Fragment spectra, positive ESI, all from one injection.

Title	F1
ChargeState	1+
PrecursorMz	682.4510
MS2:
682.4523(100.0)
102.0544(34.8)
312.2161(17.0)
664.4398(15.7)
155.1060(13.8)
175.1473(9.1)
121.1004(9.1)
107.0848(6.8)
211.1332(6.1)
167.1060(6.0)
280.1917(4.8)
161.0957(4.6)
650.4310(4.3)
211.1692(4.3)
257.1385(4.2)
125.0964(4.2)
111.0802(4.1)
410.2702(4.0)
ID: Composition C37H64NO10+; not identified further. It comes off at 449 s.
Peaks:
  102.0544 C4H8NO2+
  107.0848 C8H11+
  111.0802 C7H11O+
  121.1004 C9H13+
  125.0964 C8H13O+
  155.1060 C9H15O2+
  161.0957 C11H13O+
  167.1060 C10H15O2+
  175.1473 C13H19+
  211.1692 C13H23O2+
  312.2161 C17H30NO4+
  664.4398 C37H62NO9+ loss of H2O
  682.4523 C37H64NO10+ precursor

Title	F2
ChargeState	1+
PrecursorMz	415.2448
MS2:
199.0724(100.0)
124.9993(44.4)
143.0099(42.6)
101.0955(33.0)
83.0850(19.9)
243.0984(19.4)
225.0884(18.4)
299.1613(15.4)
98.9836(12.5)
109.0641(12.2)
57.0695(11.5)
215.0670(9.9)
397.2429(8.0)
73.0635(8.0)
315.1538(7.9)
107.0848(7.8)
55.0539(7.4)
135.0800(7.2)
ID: [M+H]+ of C18H39O8P; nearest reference CCCCOCCOP(=O)(OCCOCCCC)OCCOCCC(C)O, or a close isomer. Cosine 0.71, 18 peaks. It comes off at 505 s.
Peaks:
  55.0539 C4H7+
  57.0695 C4H9+
  73.0635 C4H9O+
  83.0850 C6H11+
  98.9836 H4O4P+
  101.0955 C6H13O+
  124.9993 C2H6O4P+
  143.0099 C2H8O5P+
  199.0724 C6H16O5P+
  215.0670 C6H16O6P+
  225.0884 C8H18O5P+
  243.0984 C8H20O6P+
  299.1613 C12H28O6P+

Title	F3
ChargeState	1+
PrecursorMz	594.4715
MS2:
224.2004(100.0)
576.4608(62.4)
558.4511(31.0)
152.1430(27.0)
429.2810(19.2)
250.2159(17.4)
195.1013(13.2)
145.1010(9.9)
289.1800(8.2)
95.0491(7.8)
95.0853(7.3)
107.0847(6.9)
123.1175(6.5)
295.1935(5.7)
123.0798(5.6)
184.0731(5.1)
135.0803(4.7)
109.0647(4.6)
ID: Composition C35H64NO6+; not identified further. It comes off at 509 s.
Peaks:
  95.0491 C6H7O+
  95.0853 C7H11+
  107.0847 C8H11+
  109.0647 C7H9O+
  123.0798 C8H11O+
  135.0803 C9H11O+
  145.1010 C11H13+
  152.1430 C10H18N+
  195.1013 C11H15O3+
  224.2004 C14H26NO+
  250.2159 C16H28NO+
  558.4511 C35H60NO4+ loss of 2 H2O
  576.4608 C35H62NO5+ loss of H2O

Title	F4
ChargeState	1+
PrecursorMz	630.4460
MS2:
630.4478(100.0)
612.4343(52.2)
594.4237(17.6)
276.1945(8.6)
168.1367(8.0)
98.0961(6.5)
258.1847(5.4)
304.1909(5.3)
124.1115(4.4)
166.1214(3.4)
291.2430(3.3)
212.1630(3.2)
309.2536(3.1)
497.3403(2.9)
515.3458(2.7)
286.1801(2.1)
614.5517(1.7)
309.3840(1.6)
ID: Composition C36H60N3O6+; not identified further. It comes off at 454 s.
Peaks:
  98.0961 C6H12N+
  124.1115 C8H14N+
  166.1214 C10H16NO+
  168.1367 C10H18NO+
  212.1630 C12H22NO2+
  258.1847 C17H24NO+
  276.1945 C17H26NO2+
  286.1801 C18H24NO2+
  304.1909 C21H24N2+•
  309.2536 C18H33N2O2+
  497.3403 C35H45O2+
  515.3458 C30H47N2O5+
  594.4237 C36H56N3O4+ loss of 2 H2O
  612.4343 C36H58N3O5+ loss of H2O
  630.4478 C36H60N3O6+ precursor

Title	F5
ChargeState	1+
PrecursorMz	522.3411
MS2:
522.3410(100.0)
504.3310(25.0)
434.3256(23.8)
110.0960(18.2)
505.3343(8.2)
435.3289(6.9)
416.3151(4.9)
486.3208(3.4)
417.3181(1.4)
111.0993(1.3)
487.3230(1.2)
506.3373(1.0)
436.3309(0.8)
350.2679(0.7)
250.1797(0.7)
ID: Best ion formula, uncertain: C29H48NO7+. It comes off at 360 s.
Peaks:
  110.0960 C7H12N+
  416.3151 C26H42NO3+
  434.3256 C26H44NO4+ loss of C3H4O3
  486.3208 C29H44NO5+ loss of 2 H2O
  504.3310 C29H46NO6+ loss of H2O
  522.3410 C29H48NO7+ precursor

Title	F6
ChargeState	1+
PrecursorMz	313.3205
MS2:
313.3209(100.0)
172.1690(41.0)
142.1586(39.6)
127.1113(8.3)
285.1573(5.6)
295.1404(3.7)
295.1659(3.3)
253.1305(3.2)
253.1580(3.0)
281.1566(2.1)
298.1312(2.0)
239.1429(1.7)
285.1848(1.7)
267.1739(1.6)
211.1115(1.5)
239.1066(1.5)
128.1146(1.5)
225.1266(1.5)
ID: C19H41N2O+; most likely C19H40N2O as [M+H]+. No structure assigned. It comes off at 493 s.
Peaks:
  127.1113 C8H15O+
  142.1586 C9H20N+
  172.1690 C10H22NO+
  313.3209 C19H41N2O+ precursor

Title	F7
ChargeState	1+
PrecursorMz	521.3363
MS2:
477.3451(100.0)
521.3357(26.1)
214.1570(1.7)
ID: Composition C32H45N2O4+; not identified further. It comes off at 383 s.
Peaks:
  477.3451 C31H45N2O2+ loss of CO2
  521.3357 C32H45N2O4+ precursor

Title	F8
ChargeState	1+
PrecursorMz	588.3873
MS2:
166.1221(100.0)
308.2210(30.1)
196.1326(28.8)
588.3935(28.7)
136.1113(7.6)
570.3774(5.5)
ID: Best ion formula, uncertain: C34H54NO7+. It comes off at 400 s.
Peaks:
  136.1113 C9H14N+
  166.1221 C10H16NO+
  196.1326 C11H18NO2+
  308.2210 C18H30NO3+
  570.3774 C34H52NO6+ loss of H2O
  588.3935 C34H54NO7+ precursor

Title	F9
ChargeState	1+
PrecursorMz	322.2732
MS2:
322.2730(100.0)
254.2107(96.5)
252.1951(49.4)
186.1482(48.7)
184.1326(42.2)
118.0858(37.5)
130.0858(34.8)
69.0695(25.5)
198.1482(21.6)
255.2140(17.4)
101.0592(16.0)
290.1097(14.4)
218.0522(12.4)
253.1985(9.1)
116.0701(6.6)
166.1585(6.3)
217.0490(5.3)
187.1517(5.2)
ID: Composition C20H36NO2+; not identified further. It comes off at 408 s.
Peaks:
  69.0695 C5H9+
  101.0592 C5H9O2+
  116.0701 C5H10NO2+
  118.0858 C5H12NO2+
  130.0858 C6H12NO2+
  166.1585 C11H20N+
  184.1326 C10H18NO2+
  186.1482 C10H20NO2+
  198.1482 C11H20NO2+
  252.1951 C15H26NO2+ loss of C5H10
  254.2107 C15H28NO2+ loss of C5H8
  322.2730 C20H36NO2+ precursor

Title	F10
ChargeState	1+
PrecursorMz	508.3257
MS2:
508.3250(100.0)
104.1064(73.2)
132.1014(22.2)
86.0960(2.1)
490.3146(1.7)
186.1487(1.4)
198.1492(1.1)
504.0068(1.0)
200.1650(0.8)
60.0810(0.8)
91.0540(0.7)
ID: Composition C28H46NO7+; not identified further. It comes off at 502 s.
Peaks:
  104.1064 C5H14NO+
  132.1014 C6H14NO2+
  508.3250 C28H46NO7+ precursor

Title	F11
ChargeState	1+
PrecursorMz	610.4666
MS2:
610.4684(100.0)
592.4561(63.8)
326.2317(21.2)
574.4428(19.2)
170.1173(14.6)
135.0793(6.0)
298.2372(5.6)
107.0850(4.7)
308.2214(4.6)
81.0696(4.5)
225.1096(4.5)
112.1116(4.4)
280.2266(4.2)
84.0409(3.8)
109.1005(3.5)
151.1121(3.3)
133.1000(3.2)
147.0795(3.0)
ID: Best ion formula, uncertain: C35H64NO7+. It comes off at 528 s.
Peaks:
  81.0696 C6H9+
  107.0850 C8H11+
  109.1005 C8H13+
  112.1116 C7H14N+
  133.1000 C10H13+
  135.0793 C9H11O+
  147.0795 C10H11O+
  170.1173 C9H16NO2+
  280.2266 C17H30NO2+
  298.2372 C17H32NO3+
  308.2214 C18H30NO3+
  326.2317 C18H32NO4+
  574.4428 C35H60NO5+ loss of 2 H2O
  592.4561 C35H62NO6+ loss of H2O
  610.4684 C35H64NO7+ precursor

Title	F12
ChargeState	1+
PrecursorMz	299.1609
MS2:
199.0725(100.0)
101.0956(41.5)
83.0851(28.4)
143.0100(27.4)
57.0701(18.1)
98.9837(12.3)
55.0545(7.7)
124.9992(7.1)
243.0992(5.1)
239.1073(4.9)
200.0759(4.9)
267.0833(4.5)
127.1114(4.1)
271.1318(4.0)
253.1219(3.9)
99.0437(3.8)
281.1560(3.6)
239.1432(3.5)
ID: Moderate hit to Bis(2-butoxyethyl) hydrogen phosphate, C(C)CCOCCOP(=O)(O)OCCOCCCC; C12H27O6P as [M+H]+. The formula is firmer than the structure. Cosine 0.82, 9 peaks. It comes off at 340 s.
Peaks:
  55.0545 C4H7+
  57.0701 C4H9+
  83.0851 C6H11+
  98.9837 H4O4P+
  101.0956 C6H13O+
  143.0100 C2H8O5P+
  199.0725 C6H16O5P+
  243.0992 C8H20O6P+ loss of C4H8

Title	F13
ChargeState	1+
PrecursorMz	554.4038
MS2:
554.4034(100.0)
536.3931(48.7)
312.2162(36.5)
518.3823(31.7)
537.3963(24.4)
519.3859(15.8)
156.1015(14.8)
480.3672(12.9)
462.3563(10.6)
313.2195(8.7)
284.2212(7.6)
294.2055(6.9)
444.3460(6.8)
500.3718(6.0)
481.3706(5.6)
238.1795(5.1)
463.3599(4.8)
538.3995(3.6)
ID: C31H56NO7+; most likely C31H55NO7 as [M+H]+. No structure assigned. It comes off at 432 s.
Peaks:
  156.1015 C8H14NO2+
  238.1795 C14H24NO2+
  284.2212 C16H30NO3+
  294.2055 C17H28NO3+
  312.2162 C17H30NO4+
  444.3460 C28H46NO3+
  462.3563 C28H48NO4+ loss of C3H8O3
  480.3672 C28H50NO5+ loss of C3H6O2
  500.3718 C31H50NO4+ loss of 3 H2O
  518.3823 C31H52NO5+ loss of 2 H2O
  536.3931 C31H54NO6+ loss of H2O
  554.4034 C31H56NO7+ precursor

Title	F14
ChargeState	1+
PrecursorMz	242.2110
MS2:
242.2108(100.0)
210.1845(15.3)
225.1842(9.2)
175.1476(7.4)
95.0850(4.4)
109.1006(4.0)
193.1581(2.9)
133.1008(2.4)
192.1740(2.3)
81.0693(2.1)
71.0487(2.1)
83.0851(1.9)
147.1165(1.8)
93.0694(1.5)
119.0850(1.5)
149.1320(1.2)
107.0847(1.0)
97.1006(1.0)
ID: Composition C14H28NO2+; not identified further. It comes off at 500 s.
Peaks:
  71.0487 C4H7O+
  81.0693 C6H9+
  83.0851 C6H11+
  93.0694 C7H9+
  95.0850 C7H11+
  97.1006 C7H13+
  107.0847 C8H11+
  109.1006 C8H13+
  119.0850 C9H11+
  133.1008 C10H13+
  147.1165 C11H15+ loss of C3H13NO2
  149.1320 C11H17+ loss of C3H11NO2
  175.1476 C13H19+ loss of CH9NO2
  192.1740 C13H22N+ loss of CH6O2
  193.1581 C13H21O+ loss of CH7NO
  210.1845 C13H24NO+ loss of CH4O
  225.1842 C14H25O2+ loss of NH3
  242.2108 C14H28NO2+ precursor

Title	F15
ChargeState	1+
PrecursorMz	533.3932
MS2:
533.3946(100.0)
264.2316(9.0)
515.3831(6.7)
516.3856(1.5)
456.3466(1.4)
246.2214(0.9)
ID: Best ion formula, uncertain: C31H53N2O5+. It comes off at 401 s.
Peaks:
  246.2214 C17H28N+
  264.2316 C17H30NO+
  456.3466 C29H46NO3+ loss of C2H7NO2
  515.3831 C31H51N2O4+ loss of H2O
  533.3946 C31H53N2O5+ precursor

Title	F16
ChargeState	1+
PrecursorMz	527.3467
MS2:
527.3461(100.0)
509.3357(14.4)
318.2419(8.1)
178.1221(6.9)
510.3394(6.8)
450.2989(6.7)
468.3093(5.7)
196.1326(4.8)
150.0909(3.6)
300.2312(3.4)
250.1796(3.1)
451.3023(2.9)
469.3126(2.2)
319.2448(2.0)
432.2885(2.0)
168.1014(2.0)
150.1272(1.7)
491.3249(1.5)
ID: Composition C31H47N2O5+; not identified further. It comes off at 367 s.
Peaks:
  150.0909 C9H12NO+
  150.1272 C10H16N+
  168.1014 C9H14NO2+
  178.1221 C11H16NO+
  196.1326 C11H18NO2+
  250.1796 C15H24NO2+
  300.2312 C20H30NO+
  318.2419 C20H32NO2+
  432.2885 C29H38NO2+ loss of C2H9NO3
  450.2989 C29H40NO3+ loss of C2H7NO2
  468.3093 C29H42NO4+ loss of C2H5NO
  491.3249 C31H43N2O3+ loss of 2 H2O
  509.3357 C31H45N2O4+ loss of H2O
  527.3461 C31H47N2O5+ precursor

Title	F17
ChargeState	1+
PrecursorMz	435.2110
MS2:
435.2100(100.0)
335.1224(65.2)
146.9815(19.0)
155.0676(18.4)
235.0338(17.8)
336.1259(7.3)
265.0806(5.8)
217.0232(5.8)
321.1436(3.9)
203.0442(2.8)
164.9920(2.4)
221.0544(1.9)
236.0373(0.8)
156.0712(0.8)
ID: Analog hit: a known compound | CCCCOCCOP(=O)(OCCOCCCC)OCCOCCC(C)O | [M+Na]+ | delta -2.0157 | -H2. Formula C18H37O8P, [M+Na]+. Likely change: two fewer hydrogens (one more ring or double bond). The link is tentative. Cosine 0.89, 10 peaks. It comes off at 501 s.
Peaks:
  146.9815 C2H5NaO4P+
  155.0676 C6H12NaO3+
  164.9920 C2H7NaO5P+
  203.0442 C6H13NaO4P+
  217.0232 C6H11NaO5P+
  221.0544 C6H15NaO5P+
  235.0338 C6H13NaO6P+
  335.1224 C12H25NaO7P+
  435.2100 C18H37NaO8P+ precursor

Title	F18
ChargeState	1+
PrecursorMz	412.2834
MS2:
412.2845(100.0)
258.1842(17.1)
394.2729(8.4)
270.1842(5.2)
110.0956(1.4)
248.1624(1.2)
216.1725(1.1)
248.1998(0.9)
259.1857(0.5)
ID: Composition C26H38NO3+; not identified further. It comes off at 341 s.
Peaks:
  110.0956 C7H12N+
  248.1998 C16H26NO+
  258.1842 C17H24NO+
  270.1842 C18H24NO+
  394.2729 C26H36NO2+ loss of H2O
  412.2845 C26H38NO3+ precursor

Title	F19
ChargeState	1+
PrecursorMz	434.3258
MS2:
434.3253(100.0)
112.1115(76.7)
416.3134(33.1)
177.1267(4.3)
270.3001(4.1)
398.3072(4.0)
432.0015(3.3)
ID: Composition C26H44NO4+; not identified further. Likely class: Steroids and steroid derivatives. It comes off at 517 s.
Peaks:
  112.1115 C7H14N+
  177.1267 C12H17O+
  416.3134 C26H42NO3+ loss of H2O
  434.3253 C26H44NO4+ precursor

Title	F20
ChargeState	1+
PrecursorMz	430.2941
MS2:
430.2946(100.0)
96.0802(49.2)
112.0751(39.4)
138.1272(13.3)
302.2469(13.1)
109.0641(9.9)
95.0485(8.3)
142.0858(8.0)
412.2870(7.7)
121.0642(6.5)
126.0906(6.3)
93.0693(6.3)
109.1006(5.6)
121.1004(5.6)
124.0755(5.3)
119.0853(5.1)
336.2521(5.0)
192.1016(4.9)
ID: Composition C26H40NO4+; not identified further. It comes off at 422 s.
Peaks:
  93.0693 C7H9+
  95.0485 C6H7O+
  96.0802 C6H10N+
  109.0641 C7H9O+
  109.1006 C8H13+
  112.0751 C6H10NO+
  119.0853 C9H11+
  121.0642 C8H9O+
  121.1004 C9H13+
  124.0755 C7H10NO+
  126.0906 C7H12NO+
  138.1272 C9H16N+
  142.0858 C7H12NO2+
  192.1016 C11H14NO2+
  302.2469 C20H32NO+
  336.2521 C20H34NO3+ loss of C6H6O
  430.2946 C26H40NO4+ precursor

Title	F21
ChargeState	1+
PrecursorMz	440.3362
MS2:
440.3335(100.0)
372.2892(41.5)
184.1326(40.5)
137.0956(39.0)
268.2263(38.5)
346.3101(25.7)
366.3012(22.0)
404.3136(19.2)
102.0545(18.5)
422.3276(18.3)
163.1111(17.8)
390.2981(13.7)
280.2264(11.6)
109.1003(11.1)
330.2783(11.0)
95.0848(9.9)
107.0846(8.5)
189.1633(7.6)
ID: Composition C25H46NO5+; not identified further. It comes off at 393 s.
Peaks:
  95.0848 C7H11+
  102.0545 C4H8NO2+
  107.0846 C8H11+
  109.1003 C8H13+
  137.0956 C9H13O+
  163.1111 C11H15O+
  184.1326 C10H18NO2+
  189.1633 C14H21+
  268.2263 C16H30NO2+
  280.2264 C17H30NO2+
  330.2783 C22H36NO+
  346.3101 C23H40NO+ loss of C2H6O4
  372.2892 C24H38NO2+ loss of CH8O3
  390.2981 C24H40NO3+ loss of CH6O2
  404.3136 C25H42NO3+ loss of 2 H2O
  440.3335 C25H46NO5+ precursor

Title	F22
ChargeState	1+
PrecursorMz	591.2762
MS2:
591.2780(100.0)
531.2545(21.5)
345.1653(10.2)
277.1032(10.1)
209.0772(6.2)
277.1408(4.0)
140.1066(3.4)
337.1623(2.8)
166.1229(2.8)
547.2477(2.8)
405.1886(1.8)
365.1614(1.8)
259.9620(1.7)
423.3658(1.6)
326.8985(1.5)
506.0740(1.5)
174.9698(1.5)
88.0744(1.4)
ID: C29H44NaO11+; most likely C29H44O11 as [M+Na]+. No structure assigned. It comes off at 410 s.
Peaks:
  209.0772 C9H14NaO4+
  277.1032 C13H18NaO5+
  277.1408 C14H22NaO4+
  337.1623 C18H25O6+
  345.1653 C18H26NaO5+
  405.1886 C22H29O7+
  531.2545 C27H40NaO9+ loss of C2H4O2
  547.2477 C27H40NaO10+ loss of C2H4O
  591.2780 C29H44NaO11+ precursor

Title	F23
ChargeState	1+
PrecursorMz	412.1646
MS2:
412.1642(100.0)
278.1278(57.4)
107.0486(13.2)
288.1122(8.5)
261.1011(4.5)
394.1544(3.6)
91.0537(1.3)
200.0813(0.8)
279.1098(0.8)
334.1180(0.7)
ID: [M+H]+, C25H21N3O3, O=C(Cc1ccc(O)cc1)Nc1ncc(-c2ccc(O)cc2)nc1Cc1ccccc1, Coelenteramide [level 2]. Class: Benzene and substituted derivatives. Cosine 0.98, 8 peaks. It comes off at 421 s.
Peaks:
  91.0537 C7H7+ benzyl/tropylium
  107.0486 C7H7O+ hydroxybenzyl
  200.0813 C11H10N3O+
  261.1011 C17H13N2O+ (piece *c1ncc(-c2ccc(O)cc2)nc1Cc1ccccc1)
  278.1278 C17H16N3O+ (piece *Nc1ncc(-c2ccc(O)cc2)nc1Cc1ccccc1)
  288.1122 C18H14N3O+
  334.1180 C19H16N3O3+ (piece *Cc1nc(-c2ccc(O)cc2)cnc1NC(=O)Cc1ccc(O)cc1)
  394.1544 C25H20N3O2+ loss of H2O
  412.1642 C25H22N3O3+ precursor

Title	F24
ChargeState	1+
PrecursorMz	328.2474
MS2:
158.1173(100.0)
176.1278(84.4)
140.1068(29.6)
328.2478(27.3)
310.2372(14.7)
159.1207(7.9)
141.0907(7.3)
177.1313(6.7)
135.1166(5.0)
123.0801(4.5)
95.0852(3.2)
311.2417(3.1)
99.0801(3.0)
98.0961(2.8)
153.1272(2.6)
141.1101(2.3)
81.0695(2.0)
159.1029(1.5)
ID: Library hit: CC(C)CC1NC(=O)CCCCCCCC(C)OC(=O)CC1O; C18H33NO4; [M+H]+. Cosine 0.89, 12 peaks. It comes off at 474 s.
Peaks:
  123.0801 C8H11O+
  135.1166 C10H15+
  140.1068 C8H14NO+
  158.1173 C8H16NO2+
  176.1278 C8H18NO3+
  310.2372 C18H32NO3+ loss of H2O
  328.2478 C18H34NO4+ precursor

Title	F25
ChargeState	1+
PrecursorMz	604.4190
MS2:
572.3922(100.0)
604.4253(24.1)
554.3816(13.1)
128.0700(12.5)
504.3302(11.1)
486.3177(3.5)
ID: Composition C35H58NO7+; not identified further. It comes off at 455 s.
Peaks:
  128.0700 C6H10NO2+
  504.3302 C29H46NO6+
  554.3816 C34H52NO5+ loss of CH6O2
  572.3922 C34H54NO6+ loss of CH4O
  604.4253 C35H58NO7+ precursor

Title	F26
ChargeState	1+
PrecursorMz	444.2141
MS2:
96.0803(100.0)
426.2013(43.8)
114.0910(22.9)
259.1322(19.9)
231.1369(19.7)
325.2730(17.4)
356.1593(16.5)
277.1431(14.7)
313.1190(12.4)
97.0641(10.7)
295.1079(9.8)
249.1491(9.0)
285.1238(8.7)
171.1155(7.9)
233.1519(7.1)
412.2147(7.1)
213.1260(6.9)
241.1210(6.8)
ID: Formula only (level 4): C21H34NO7P, [M+H]+. It comes off at 504 s.
Peaks:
  96.0803 C6H10N+
  97.0641 C6H9O+
  114.0910 C6H12NO+
  171.1155 C13H15+
  213.1260 C15H17O+
  231.1369 C15H19O2+
  233.1519 C15H21O2+
  241.1210 C16H17O2+
  259.1322 C16H19O3+
  277.1431 C16H21O4+
  285.1238 C14H22O4P+
  295.1079 C15H20O4P+
  313.1190 C15H22O5P+
  356.1593 C17H27NO5P+ loss of C4H8O2
  426.2013 C21H33NO6P+ loss of H2O

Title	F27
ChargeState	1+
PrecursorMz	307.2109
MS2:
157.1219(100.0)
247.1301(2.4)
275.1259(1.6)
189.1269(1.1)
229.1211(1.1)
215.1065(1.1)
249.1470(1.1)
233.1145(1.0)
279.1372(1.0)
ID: C15H31O6+; most likely C15H30O6 as [M+H]+. No structure assigned. It comes off at 436 s.
Candidates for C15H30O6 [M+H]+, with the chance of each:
  2-[2-[2-(2-hydroxyethoxy)ethoxy]ethoxy]ethyl heptanoate, CCCCCCC(=O)OCCOCCOCCOCCO (0.34)
  other (0.66)
Peaks:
  157.1219 C9H17O2+

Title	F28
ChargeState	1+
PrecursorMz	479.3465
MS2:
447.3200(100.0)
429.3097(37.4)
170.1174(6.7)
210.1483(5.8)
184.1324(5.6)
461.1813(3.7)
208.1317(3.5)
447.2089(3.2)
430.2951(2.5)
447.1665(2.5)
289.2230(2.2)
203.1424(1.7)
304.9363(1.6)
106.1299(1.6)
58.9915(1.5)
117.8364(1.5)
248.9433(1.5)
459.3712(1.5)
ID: C27H47N2O5+; most likely C27H46N2O5 as [M+H]+. No structure assigned. It comes off at 356 s.
Peaks:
  170.1174 C9H16NO2+
  184.1324 C10H18NO2+
  210.1483 C12H20NO2+
  429.3097 C26H41N2O3+ loss of CH6O2
  447.3200 C26H43N2O4+ loss of CH4O

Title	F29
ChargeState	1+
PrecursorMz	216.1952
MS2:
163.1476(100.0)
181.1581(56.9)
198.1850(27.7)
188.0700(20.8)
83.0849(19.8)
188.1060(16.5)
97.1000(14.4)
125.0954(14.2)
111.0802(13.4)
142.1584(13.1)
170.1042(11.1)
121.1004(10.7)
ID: Composition C12H26NO2+; not identified further. It comes off at 363 s.
Peaks:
  83.0849 C6H11+
  97.1000 C7H13+
  111.0802 C7H11O+
  121.1004 C9H13+ loss of C3H13NO2
  142.1584 C9H20N+ loss of C3H6O2
  163.1476 C12H19+ loss of 2 H2O + NH3
  181.1581 C12H21O+ loss of H2O + NH3
  198.1850 C12H24NO+ loss of H2O

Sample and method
Acquired on: Q Exactive
Study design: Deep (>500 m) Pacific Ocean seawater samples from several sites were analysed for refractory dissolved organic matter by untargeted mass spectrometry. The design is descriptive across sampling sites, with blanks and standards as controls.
This injection: run type: standard
Title: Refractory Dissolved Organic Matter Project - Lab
